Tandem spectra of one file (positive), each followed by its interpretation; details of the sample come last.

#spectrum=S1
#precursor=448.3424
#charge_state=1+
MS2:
(60.0813,13) <C3H10N+> | (67.0546,7) <C5H7+> | (81.0701,13) <C6H9+>
(85.0286,100) <C4H5O2+> | (95.0854,16) <C7H11+> | (121.1016,8) <C9H13+>
(184.0579,7) | (189.8271,7) | (403.1233,9)
(426.1409,23) | (448.3429,68) <C27H46NO4+ precursor>
//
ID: The ion is C27H46NO4+. Likely class: Fatty Acyls. Eluted at 379 s.

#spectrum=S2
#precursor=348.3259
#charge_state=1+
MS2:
(58.0656,18) <C3H8N+> | (91.0542,42) <C7H7+> | (111.1063,4)
(240.2702,11) | (256.2635,25) <C16H34NO+ (loss of C7H8)> | (348.3265,100) <C23H42NO+ precursor>
//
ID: The ion is C23H42NO+. Likely class: Benzene and substituted derivatives. Eluted at 383 s.

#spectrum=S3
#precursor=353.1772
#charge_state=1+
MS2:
(55.9349,1) | (72.9375,1) | (90.9479,1)
(95.0859,1) | (128.9631,1) | (143.0729,2)
(145.0652,6) <C10H9O+> | (151.0216,1) | (155.0601,1)
(194.0840,5) | (211.1107,5) | (237.0574,5) <C13H6FN4+>
(251.0730,2) | (255.0672,4) <C13H8FN4O+ (loss of C7H14)> | (279.1037,2)
(281.0988,2) | (331.1368,7) | (333.1516,28)
(334.1621,2) | (335.1266,2) | (335.1672,59) <C20H20FN4+ (loss of H2O)>
(336.1710,5) | (351.1633,3) | (353.1778,100) <C20H22FN4O+ precursor>
//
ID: Level 4: C20H21FN4O | [M+H]+. Eluted at 385 s.

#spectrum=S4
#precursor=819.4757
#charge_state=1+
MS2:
(86.0967,5) | (146.9819,26) | (203.0447,4)
(221.0549,8) <C6H15NaO5P+> | (321.1438,21) <C12H27NaO6P+> | (421.2332,100) <C18H39NaO7P+>
(422.2366,9)
//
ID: The ion is C36H78NaO14P2+. Likely class: Organic phosphoric acids and derivatives. Eluted at 392 s.

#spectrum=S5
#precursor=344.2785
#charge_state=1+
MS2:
(55.0548,4) <C4H7+> | (57.0703,8) <C4H9+> | (69.0702,15) <C5H9+>
(71.0859,3) | (76.0396,100) <C2H6NO2+> | (81.0700,11) <C6H9+>
(83.0856,8) <C6H11+> | (86.0965,7) <C5H12N+> | (95.0856,12) <C7H11+>
(97.1015,14) <C7H13+> | (107.0858,2) | (109.1013,7) <C8H13+>
(111.1167,3) | (121.1010,12) <C9H13+> | (123.0442,8) <C7H7O2+>
(124.9992,2) | (135.1173,9) <C10H15+> | (149.1326,7) <C11H17+>
(184.0738,30) | (185.0770,2) | (251.2348,3)
(264.2688,15) <C18H34N+ (loss of CH4O4)> | (265.2722,4) | (326.2687,15) <C19H36NO3+ (loss of H2O)>
(331.8738,2)
//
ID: The ion is C19H38NO4+. Likely class: Carboxylic acids and derivatives. Eluted at 406 s.

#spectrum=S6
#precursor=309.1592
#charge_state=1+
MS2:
(51.0544,4) | (62.0428,7) | (200.0668,5)
(238.0736,100) <C14H10N2O2+•> | (239.0817,64) <C14H11N2O2+ (loss of C5H10)> | (251.0799,8)
(269.9139,8) | (309.1602,92) <C19H21N2O2+ precursor>
//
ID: Likely formula C19H20N2O2 ([M+H]+, ion C19H21N2O2+). Likely class: Anthracenes. Eluted at 407 s.
Ranked candidates for C19H20N2O2 [M+H]+: 1-amino-4-(pentylamino)anthracene-9,10-dione, CCCCCNc1ccc(N)c2c1C(=O)c1ccccc1C2=O 0.07; CC(C)CCNc1ccc(N)c2c1C(=O)c1ccccc1C2=O (in silico) 0.05; none of these 0.88

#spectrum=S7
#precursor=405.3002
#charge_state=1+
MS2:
(52.0106,3) | (67.0547,4) <C5H7+> | (69.0704,4)
(76.8759,3) | (82.0883,3) | (95.0859,3)
(97.0654,3) | (100.9084,3) | (107.0854,3)
(109.1012,4) | (121.1014,5) <C9H13+> | (123.0442,81) <C7H7O2+>
(125.8676,3) | (135.1169,6) <C10H15+> | (149.0602,67) <C9H9O2+>
(163.0755,100) <C10H11O2+> | (164.0793,3) | (365.2398,5)
(387.2895,52) <C25H39O3+ (loss of H2O)> | (388.2918,4) | (390.8314,3)
//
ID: The ion is C25H41O4+. Likely class: Fatty Acyls. Eluted at 426 s.

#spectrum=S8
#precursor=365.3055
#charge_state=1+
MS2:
(57.0704,3) | (71.0859,2) | (123.0443,100) <C7H7O2+>
(124.0474,3) | (138.0554,4) | (186.0766,4)
(347.2948,11) <C23H39O2+ (loss of H2O)> | (365.3055,2) <C23H41O3+ precursor>
//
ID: Likely formula C23H40O3 ([M+H]+, ion C23H41O3+). Likely class: Fatty Acyls. Eluted at 427 s.

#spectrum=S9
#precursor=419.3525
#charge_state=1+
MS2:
(50.0002,5) | (67.0548,7) <C5H7+> | (69.0704,27) <C5H9+>
(81.0702,12) <C6H9+> | (83.0857,27) <C6H11+> | (95.0856,15) <C7H11+>
(97.1014,10) <C7H13+> | (98.9843,12) | (123.0443,100) <C7H7O2+>
(137.0600,53) <C8H9O2+> | (149.0598,34) <C9H9O2+> | (155.0105,53)
(163.0754,47) <C10H11O2+> | (177.0914,7) <C11H13O2+> | (186.9664,7)
(221.1437,7) | (223.0928,8) | (370.1323,8)
(401.3428,12) <C27H45O2+ (loss of H2O)> | (415.1842,11) | (419.3524,36) <C27H47O3+ precursor>
//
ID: The ion is C27H47O3+. Eluted at 435 s.
Ranked candidates for C27H46O3 [M+H]+: 1-(3,5-dihydroxyphenyl)henicosan-2-one, CCCCCCCCCCCCCCCCCCCC(=O)Cc1cc(O)cc(O)c1 0.05; 2-(21-hydroxyhenicos-1-enyl)benzene-1,3-diol, OCCCCCCCCCCCCCCCCCCCC=Cc1c(O)cccc1O 0.03; OCCCCCCC=CCCCCCCCCCCCCCc1cc(O)cc(O)c1 (in silico) 0.03; none of these 0.89

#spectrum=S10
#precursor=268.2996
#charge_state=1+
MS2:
(57.0703,2) <C4H9+> | (57.9512,2) | (58.0657,50) <C3H8N+>
(69.0702,2) | (77.0682,2) | (105.0333,2)
(119.1534,2) | (221.9059,3) | (237.1485,2)
(268.3000,100) <C18H38N+ precursor>
//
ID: The ion is C18H38N+. May be an in-source fragment. Eluted at 440 s.

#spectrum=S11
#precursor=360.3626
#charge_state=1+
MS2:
(58.0656,24) <C3H8N+> | (91.0543,61) <C7H7+> | (92.0577,2)
(268.2999,28) <C18H38N+ (loss of C7H8)> | (269.3033,2) | (360.3629,100) <C25H46N+ precursor>
//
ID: [M]+ of C25H46N: Cetalkonium, CCCCCCCCCCCCCCCC[N+](C)(C)Cc1ccccc1, or an isomer much like it. Likely class: Benzene and substituted derivatives. Eluted at 441 s.
Ranked candidates for C25H46N [M]+: Cetalkonium, CCCCCCCCCCCCCCCC[N+](C)(C)Cc1ccccc1 0.97; none of these 0.03

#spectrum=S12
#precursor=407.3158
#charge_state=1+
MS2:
(57.0703,3) | (67.0546,2) | (69.0703,2)
(71.0859,3) | (81.0700,4) | (95.0855,5) <C7H11+>
(109.1015,4) | (111.0442,3) | (113.0001,3)
(123.0442,100) <C7H7O2+> | (124.0475,4) | (149.0604,4)
(163.0755,3) | (169.0264,10) | (361.3104,3)
(389.3055,34) <C25H41O3+ (loss of H2O)> | (390.3094,5)
//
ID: Likely formula C25H42O4 ([M+H]+, ion C25H43O4+). Eluted at 448 s.
Ranked candidates for C25H42O4 [M+H]+: O=C(O)CCCCCCCCCCCCCCCCCCc1cc(O)cc(O)c1 (in silico) 0.11; none of these 0.89

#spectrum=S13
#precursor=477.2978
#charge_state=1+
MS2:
(57.0340,25) <C3H5O+> | (57.0704,25) <C4H9+> | (67.0548,6) <C5H7+>
(69.0701,5) <C5H9+> | (71.0859,28) <C5H11+> | (81.0702,9) <C6H9+>
(83.0859,7) <C6H11+> | (85.1013,17) <C6H13+> | (95.0854,22) <C7H11+>
(98.9841,38) <H4O4P+> | (109.1015,8) <C8H13+> | (136.9998,83) <C3H6O4P+>
(155.0106,100) <C3H8O5P+> | (193.0263,9) <C6H10O5P+> | (200.9831,6)
(211.0372,18) <C6H12O6P+> | (323.2924,5) | (340.9251,5)
(341.3047,51) <C21H41O3+> | (452.3898,6) | (477.2977,41) <C24H46O7P+ precursor>
//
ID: The ion is C24H46O7P+. This ion alone may not settle the call. Eluted at 450 s.

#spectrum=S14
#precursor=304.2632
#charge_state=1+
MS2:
(57.0704,22) <C4H9+> | (58.0657,3) | (64.0823,2)
(71.0859,20) <C5H11+> | (85.1014,10) <C6H13+> | (91.0545,21) <C7H7+>
(94.0657,3) | (136.0758,100) <C8H10NO+> | (137.0788,3)
(212.2372,9) <C14H30N+ (loss of C6H4O)> | (263.1286,2) | (304.2639,17) <C20H34NO+ precursor>
//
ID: The ion is C20H34NO+. Eluted at 453 s.
Ranked candidates for C20H33NO [M+H]+: N-(4-dodecylphenyl)acetamide, CCCCCCCCCCCCc1ccc(NC(C)=O)cc1 0.10; none of these 0.90

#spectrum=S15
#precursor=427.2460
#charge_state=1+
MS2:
(61.0188,3) | (79.0328,2) | (83.9572,4)
(142.8428,3) | (151.0750,6) <C9H11O2+> | (167.1044,22) <C8H16NaO2+>
(189.0162,7) <C8H6NaO4+> | (204.9422,3) | (301.1420,14) <C16H22NaO4+>
(315.1205,18) <C16H20NaO5+> | (427.2459,100) <C24H36NaO5+ precursor>
//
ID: Likely formula C24H36O5 ([M+Na]+, ion C24H36NaO5+). Likely class: Benzene and substituted derivatives. Eluted at 462 s.
Ranked candidates for C24H36O5 [M+Na]+: CCCCC(CC)COC(=O)c1ccccc1C(=O)OCC(CC)CCC(C)=O (in silico) 0.08; 2-O-octanoyl 1-O-octyl benzene-1,2-dicarboxylate, CCCCCCCCOC(=O)c1ccccc1C(=O)OC(=O)CCCCCCC 0.05; none of these 0.87

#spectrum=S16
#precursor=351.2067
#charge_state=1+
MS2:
(57.0704,9) <C4H9+> | (71.0857,4) <C5H11+> | (75.9786,2)
(167.0365,3) | (174.9909,4) | (185.0109,2)
(186.9880,3) | (189.0053,4) | (224.0680,3)
(238.0735,11) <C14H10N2O2+•> | (239.0819,100) <C14H11N2O2+> | (240.0861,5)
(251.0815,59) <C15H11N2O2+> | (252.0868,28) | (257.2227,3)
(271.0290,3) | (294.1376,3) | (309.1518,3)
(311.1549,3) | (312.0171,3) | (327.1649,4)
(351.2075,87) <C22H27N2O2+ precursor>
//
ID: Likely formula C22H26N2O2 ([M+H]+, ion C22H27N2O2+). Likely class: Anthracenes. Eluted at 466 s.
Ranked candidates for C22H26N2O2 [M+H]+: CCCCC(CC)CNc1ccc(N)c2c1C(=O)c1ccccc1C2=O (in silico) 0.07; 1-amino-4-(octylamino)anthracene-9,10-dione, CCCCCCCCNc1ccc(N)c2c1C(=O)c1ccccc1C2=O 0.06; none of these 0.87

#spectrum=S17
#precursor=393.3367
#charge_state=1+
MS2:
(57.0704,4) | (71.0859,4) <C5H11+> | (123.0442,100) <C7H7O2+>
(124.0479,3) | (137.0600,3) | (155.0106,3)
(361.2744,15) | (375.3267,11) <C25H43O2+ (loss of H2O)>
//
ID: Likely formula C25H44O3 ([M+H]+, ion C25H45O3+). Eluted at 467 s.
Ranked candidates for C25H44O3 [M+H]+: 5-(2-hydroxynonadecyl)benzene-1,3-diol, CCCCCCCCCCCCCCCCCC(O)Cc1cc(O)cc(O)c1 (in silico) 0.10; none of these 0.90

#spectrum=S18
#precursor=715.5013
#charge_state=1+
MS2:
(59.0496,4) | (69.0703,3) | (86.0966,100) <C5H12N+>
(111.0849,4) | (116.0708,19) <C5H10NO2+> | (120.0810,29) <C8H10N+>
(158.0617,4) | (263.1392,7) <C14H19N2O3+> | (312.7710,4)
(435.3583,18) <C26H47N2O3+> | (509.0721,5)
//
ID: Likely formula C40H66N4O7 ([M+H]+, ion C40H67N4O7+). Likely class: Polypeptides. Eluted at 471 s.

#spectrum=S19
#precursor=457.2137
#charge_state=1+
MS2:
(95.0492,15) | (105.0449,13) <C6H5N2+> | (142.0654,8) <C10H8N+>
(170.0716,8) <C10H8N3+> | (182.0840,9) <C12H10N2+•> | (183.0917,7) <C12H11N2+>
(184.0759,5) | (185.0949,3) | (191.0082,3)
(193.0762,6) <C13H9N2+> | (194.0841,51) <C13H10N2+•> | (195.0926,15) <C13H11N2+>
(197.1078,11) <C13H13N2+> | (210.1027,3) <C13H12N3+> | (211.1107,43) <C13H13N3+•>
(212.1174,7) | (214.0744,3) | (230.0840,8) <C16H10N2+•>
(231.0918,12) <C16H11N2+> | (246.1029,5) <C16H12N3+> | (247.1104,21) <C16H13N3+•>
(248.1167,3) | (262.0735,7) | (413.1755,3) <C28H21N4+ (loss of CH4N2)>
(440.1877,8) <C29H22N5+ (loss of NH3)> | (441.1851,5) | (442.1878,5)
(457.2141,100) <C29H25N6+ precursor>
//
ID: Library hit: Sudan Black B; C29H24N6; [M+H]+; CC1(C)Nc2cccc3c(N=Nc4ccc(N=Nc5ccccc5)c5ccccc45)ccc(c23)N1. A positional isomer or stereoisomer could give the same spectrum. Eluted at 480 s.

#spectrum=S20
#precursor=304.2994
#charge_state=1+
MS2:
(57.0703,6) <C4H9+> | (58.0655,21) <C3H8N+> | (67.0547,6) <C5H7+>
(67.9276,4) | (81.0700,8) <C6H9+> | (91.0544,27) <C7H7+>
(93.0703,6) <C7H9+> | (95.0855,7) <C7H11+> | (109.1013,7) <C8H13+>
(136.0757,21) | (212.2381,9) <C14H30N+ (loss of C7H8)> | (215.9114,5)
(248.9551,5) | (282.8991,7) | (304.2993,100) <C21H38N+ precursor>
//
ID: The ion is C21H38N+. Likely class: Benzene and substituted derivatives. Eluted at 482 s.

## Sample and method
Organism or sample type: Mus musculus
MS platform: Q Exactive
Study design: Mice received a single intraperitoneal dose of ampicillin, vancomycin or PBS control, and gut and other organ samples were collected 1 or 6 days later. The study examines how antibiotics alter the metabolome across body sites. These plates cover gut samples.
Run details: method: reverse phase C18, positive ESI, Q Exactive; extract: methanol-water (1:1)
Study: ABX 3D Mouse Plates 1-16
Tags: 3DMouse
MassIVE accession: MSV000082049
